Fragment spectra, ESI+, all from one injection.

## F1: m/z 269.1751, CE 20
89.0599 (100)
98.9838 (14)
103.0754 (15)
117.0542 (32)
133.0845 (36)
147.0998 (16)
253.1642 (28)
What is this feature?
Ion formula C15H25O4+; adduct and structure open. This ion alone may not settle the call. Elutes at 2.7 min.
Annotated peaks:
- 147.0998 = C7H15O3+ loss of C8H10O
- 117.0542 = C5H9O3+ loss of C10H16O
- 103.0754 = C5H11O2+ loss of C10H14O2

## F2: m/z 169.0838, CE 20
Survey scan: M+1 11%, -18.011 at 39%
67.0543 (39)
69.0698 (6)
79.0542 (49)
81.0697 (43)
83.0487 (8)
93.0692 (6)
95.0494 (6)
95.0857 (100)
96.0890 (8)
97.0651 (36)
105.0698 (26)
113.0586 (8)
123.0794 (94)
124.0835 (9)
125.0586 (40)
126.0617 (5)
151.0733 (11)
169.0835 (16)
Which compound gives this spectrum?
Ion formula C9H13O3+; adduct and structure open. Elutes at 2.8 min.
Annotated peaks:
- 151.0733 = C9H11O2+ loss of H2O
- 125.0586 = C7H9O2+ loss of C2H4O
- 123.0794 = C8H11O+ loss of CH2O2
- 113.0586 = C6H9O2+ loss of C3H4O
- 105.0698 = C8H9+ loss of CH2O2 + H2O
- 97.0651 = C6H9O+ loss of C3H4O2
- 95.0857 = C7H11+ loss of C2H2O3
- 95.0494 = C6H7O+ loss of C3H6O2
- 93.0692 = C7H9+ loss of C2H4O3
- 83.0487 = C5H7O+ loss of C4H6O2
- 81.0697 = C6H9+ loss of C3H4O3
- 79.0542 = C6H7+ loss of C3H6O3
- 69.0698 = C5H9+ loss of C4H4O3
- 67.0543 = C5H7+ loss of C4H6O3

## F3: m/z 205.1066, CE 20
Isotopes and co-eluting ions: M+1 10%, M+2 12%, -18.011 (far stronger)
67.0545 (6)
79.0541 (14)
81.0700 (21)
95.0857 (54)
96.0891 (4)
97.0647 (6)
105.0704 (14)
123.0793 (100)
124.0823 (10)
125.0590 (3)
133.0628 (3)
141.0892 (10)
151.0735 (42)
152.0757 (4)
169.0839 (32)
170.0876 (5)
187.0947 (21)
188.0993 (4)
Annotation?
C9H17O5+; most likely C9H16O5 as [M+H]+. No structure assigned. Elutes at 2.9 min.
Annotated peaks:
- 187.0947 = C9H15O4+ loss of H2O
- 169.0839 = C9H13O3+ loss of 2 H2O
- 151.0735 = C9H11O2+ loss of 3 H2O
- 141.0892 = C8H13O2+ loss of CH2O2 + H2O
- 123.0793 = C8H11O+ loss of CH6O4
- 105.0704 = C8H9+ loss of CH8O5
- 97.0647 = C6H9O+ loss of C3H8O4
- 95.0857 = C7H11+ loss of C2H6O5
- 81.0700 = C6H9+ loss of C3H8O5
- 79.0541 = C6H7+ loss of C3H10O5
- 67.0545 = C5H7+ loss of C4H10O5

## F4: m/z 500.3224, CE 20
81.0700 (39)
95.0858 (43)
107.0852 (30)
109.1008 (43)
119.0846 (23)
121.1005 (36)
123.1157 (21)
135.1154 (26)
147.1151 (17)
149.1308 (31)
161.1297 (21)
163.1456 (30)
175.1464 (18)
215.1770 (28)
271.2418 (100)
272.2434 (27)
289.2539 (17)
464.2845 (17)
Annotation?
C26H46NO8+; most likely C26H42O8 as [M+NH4]+. No structure assigned. Elutes at 3.0 min.
Annotated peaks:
- 289.2539 = C20H33O+
- 271.2418 = C20H31+
- 215.1770 = C16H23+
- 175.1464 = C13H19+
- 149.1308 = C11H17+
- 147.1151 = C11H15+
- 135.1154 = C10H15+
- 123.1157 = C9H15+
- 121.1005 = C9H13+
- 119.0846 = C9H11+
- 109.1008 = C8H13+
- 107.0852 = C8H11+
- 95.0858 = C7H11+
- 81.0700 = C6H9+

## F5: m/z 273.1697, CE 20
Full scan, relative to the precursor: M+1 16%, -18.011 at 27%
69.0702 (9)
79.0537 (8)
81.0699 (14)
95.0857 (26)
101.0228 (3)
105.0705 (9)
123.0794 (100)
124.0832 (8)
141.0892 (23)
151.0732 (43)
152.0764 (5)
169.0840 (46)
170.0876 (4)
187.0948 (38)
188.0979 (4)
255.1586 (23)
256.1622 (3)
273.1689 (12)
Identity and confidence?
Ion formula C14H25O5+; adduct and structure open. Elutes at 2.9 min.
Annotated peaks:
- 273.1689 = C14H25O5+ (precursor)
- 255.1586 = C14H23O4+ loss of H2O
- 187.0948 = C9H15O4+ loss of C5H10O
- 169.0840 = C9H13O3+ loss of C5H12O2
- 141.0892 = C8H13O2+ loss of C6H12O3
- 123.0794 = C8H11O+ loss of C6H14O4
- 105.0705 = C8H9+ loss of C6H16O5
- 95.0857 = C7H11+ loss of C7H14O5
- 81.0699 = C6H9+ loss of C8H16O5
- 79.0537 = C6H7+ loss of C8H18O5
- 69.0702 = C5H9+

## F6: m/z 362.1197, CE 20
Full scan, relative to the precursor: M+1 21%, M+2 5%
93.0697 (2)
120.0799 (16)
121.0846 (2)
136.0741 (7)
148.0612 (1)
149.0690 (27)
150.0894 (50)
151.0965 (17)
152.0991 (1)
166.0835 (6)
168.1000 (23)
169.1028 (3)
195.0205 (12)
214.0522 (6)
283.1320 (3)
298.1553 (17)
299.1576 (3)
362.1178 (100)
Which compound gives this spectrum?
Omeprazole sulfone, COc1ccc2nc(S(=O)(=O)Cc3ncc(C)c(OC)c3C)[nH]c2c1; C17H19N3O4S, [M+H]+. No standard was run. Likely class: Benzimidazoles. Elutes at 2.8 min.
Annotated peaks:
- 362.1178 = C17H20N3O4S+ (precursor)
- 298.1553 = C17H20N3O2+ loss of O2S
- 214.0522 = C9H12NO3S+ loss of C8H8N2O
- 168.1000 = C9H14NO2+ loss of C8H6N2O2S
- 166.0835 = C4H12N3O4+ loss of C13H8S
- 150.0894 = C9H12NO+
- 149.0690 = C8H9N2O+
- 136.0741 = C8H10NO+
- 120.0799 = C8H10N+
Structure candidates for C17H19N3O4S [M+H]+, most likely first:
- Omeprazole sulfone, COc1ccc2nc(S(=O)(=O)Cc3ncc(C)c(OC)c3C)[nH]c2c1, p=0.95
- none of these, p=0.05

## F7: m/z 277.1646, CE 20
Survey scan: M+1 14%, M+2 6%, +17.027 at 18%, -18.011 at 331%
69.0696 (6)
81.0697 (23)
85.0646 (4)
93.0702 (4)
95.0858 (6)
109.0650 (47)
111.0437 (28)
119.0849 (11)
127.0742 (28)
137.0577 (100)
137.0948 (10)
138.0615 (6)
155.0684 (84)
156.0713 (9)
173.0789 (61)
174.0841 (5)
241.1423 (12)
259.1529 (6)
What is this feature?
Ion formula C13H25O6+; adduct and structure open. This ion alone may not settle the call. Elutes at 3.0 min.
Annotated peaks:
- 259.1529 = C13H23O5+ loss of H2O
- 241.1423 = C13H21O4+ loss of 2 H2O
- 173.0789 = C8H13O4+ loss of C5H12O2
- 137.0948 = C9H13O+ loss of C4H12O5
- 137.0577 = C8H9O2+ loss of C5H16O4
- 127.0742 = C7H11O2+ loss of C6H14O4
- 119.0849 = C9H11+ loss of C4H14O6
- 111.0437 = C6H7O2+ loss of C7H18O4
- 109.0650 = C7H9O+ loss of C6H16O5
- 95.0858 = C7H11+ loss of C6H14O6
- 93.0702 = C7H9+ loss of C6H16O6
- 85.0646 = C5H9O+ loss of C8H16O5
- 81.0697 = C6H9+ loss of C7H16O6
- 69.0696 = C5H9+

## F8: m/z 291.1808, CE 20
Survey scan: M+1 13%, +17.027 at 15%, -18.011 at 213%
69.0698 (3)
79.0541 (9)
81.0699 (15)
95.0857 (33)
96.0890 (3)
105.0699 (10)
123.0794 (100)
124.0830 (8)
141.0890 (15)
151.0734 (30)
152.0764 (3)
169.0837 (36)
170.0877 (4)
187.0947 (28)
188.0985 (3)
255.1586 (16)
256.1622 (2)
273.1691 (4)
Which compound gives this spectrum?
C14H27O6+; most likely C14H26O6 as [M+H]+. No structure assigned. Elutes at 2.9 min.
Annotated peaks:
- 255.1586 = C14H23O4+ loss of 2 H2O
- 187.0947 = C9H15O4+ loss of C5H12O2
- 151.0734 = C9H11O2+ loss of C5H16O4
- 141.0890 = C8H13O2+ loss of C6H14O4
- 123.0794 = C8H11O+ loss of C6H16O5
- 105.0699 = C8H9+ loss of C6H18O6
- 95.0857 = C7H11+ loss of C7H16O6
- 81.0699 = C6H9+
- 79.0541 = C6H7+

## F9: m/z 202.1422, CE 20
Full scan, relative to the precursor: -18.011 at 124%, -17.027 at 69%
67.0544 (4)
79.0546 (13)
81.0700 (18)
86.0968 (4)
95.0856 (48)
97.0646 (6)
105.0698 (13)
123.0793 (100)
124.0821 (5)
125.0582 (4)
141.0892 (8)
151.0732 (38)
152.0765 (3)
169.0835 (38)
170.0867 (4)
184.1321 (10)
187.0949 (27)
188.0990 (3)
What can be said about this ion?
Ion formula C10H20NO3+; adduct and structure open. Elutes at 3.0 min.
Annotated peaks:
- 184.1321 = C10H18NO2+ loss of H2O
- 141.0892 = C8H13O2+ loss of C2H7NO
- 123.0793 = C8H11O+ loss of C2H9NO2
- 105.0698 = C8H9+ loss of C2H11NO3
- 97.0646 = C6H9O+ loss of C4H11NO2
- 95.0856 = C7H11+ loss of C3H9NO3
- 81.0700 = C6H9+ loss of C4H11NO3
- 79.0546 = C6H7+ loss of C4H13NO3
- 67.0544 = C5H7+ loss of C5H13NO3

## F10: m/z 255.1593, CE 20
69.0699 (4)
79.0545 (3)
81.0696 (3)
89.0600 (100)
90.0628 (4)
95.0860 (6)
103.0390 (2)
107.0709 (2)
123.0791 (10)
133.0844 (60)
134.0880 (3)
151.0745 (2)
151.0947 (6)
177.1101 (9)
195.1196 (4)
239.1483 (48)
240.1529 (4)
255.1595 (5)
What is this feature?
Ion formula C14H23O4+; adduct and structure open. This ion alone may not settle the call. Elutes at 2.9 min.
Annotated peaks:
- 255.1595 = C14H23O4+ (precursor)
- 151.0947 = C6H15O4+ loss of C8H8
- 123.0791 = C8H11O+ loss of C6H12O3
- 95.0860 = C7H11+ loss of C7H12O4
- 69.0699 = C5H9+ loss of C9H14O4

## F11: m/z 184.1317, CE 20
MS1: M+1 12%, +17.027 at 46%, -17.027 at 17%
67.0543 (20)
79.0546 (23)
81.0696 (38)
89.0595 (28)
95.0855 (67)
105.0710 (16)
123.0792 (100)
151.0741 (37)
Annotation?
Ion formula C10H18NO2+; adduct and structure open. Elutes at 3.0 min.
Annotated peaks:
- 123.0792 = C8H11O+ loss of C2H7NO
- 105.0710 = C8H9+ loss of C2H9NO2
- 95.0855 = C7H11+ loss of C3H7NO2
- 81.0696 = C6H9+ loss of C4H9NO2
- 79.0546 = C6H7+ loss of C4H11NO2
- 67.0543 = C5H7+ loss of C5H11NO2

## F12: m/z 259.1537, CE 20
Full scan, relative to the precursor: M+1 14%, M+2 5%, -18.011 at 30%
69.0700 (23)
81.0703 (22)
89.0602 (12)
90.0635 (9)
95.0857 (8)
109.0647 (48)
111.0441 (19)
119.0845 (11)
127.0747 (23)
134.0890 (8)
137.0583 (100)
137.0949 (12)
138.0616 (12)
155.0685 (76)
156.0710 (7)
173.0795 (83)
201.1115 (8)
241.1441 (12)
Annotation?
Ion formula C13H23O5+; adduct and structure open. Elutes at 3.0 min.
Annotated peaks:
- 241.1441 = C13H21O4+ loss of H2O
- 201.1115 = C10H17O4+ loss of C3H6O
- 173.0795 = C8H13O4+ loss of C5H10O
- 155.0685 = C8H11O3+ loss of C5H12O2
- 137.0949 = C9H13O+ loss of C4H10O4
- 137.0583 = C8H9O2+ loss of C5H14O3
- 127.0747 = C7H11O2+ loss of C6H12O3
- 119.0845 = C9H11+ loss of C4H12O5
- 111.0441 = C6H7O2+ loss of C7H16O3
- 109.0647 = C7H9O+ loss of C6H14O4
- 95.0857 = C7H11+ loss of C6H12O5
- 89.0602 = C4H9O2+ loss of C9H14O3
- 81.0703 = C6H9+ loss of C7H14O5
- 69.0700 = C5H9+ loss of C8H14O5

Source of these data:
Source: Homo sapiens
Acquired on: Bruker Impact II QqTOF
Study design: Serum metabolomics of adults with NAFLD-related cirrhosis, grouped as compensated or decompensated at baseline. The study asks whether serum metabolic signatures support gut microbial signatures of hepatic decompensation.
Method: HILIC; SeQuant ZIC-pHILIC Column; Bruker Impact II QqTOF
Clinical group: compensated NAFLD-related cirrhosis
Material: serum
Sample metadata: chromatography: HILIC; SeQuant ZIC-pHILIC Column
Title: Cirrhosis-related metabolomics study
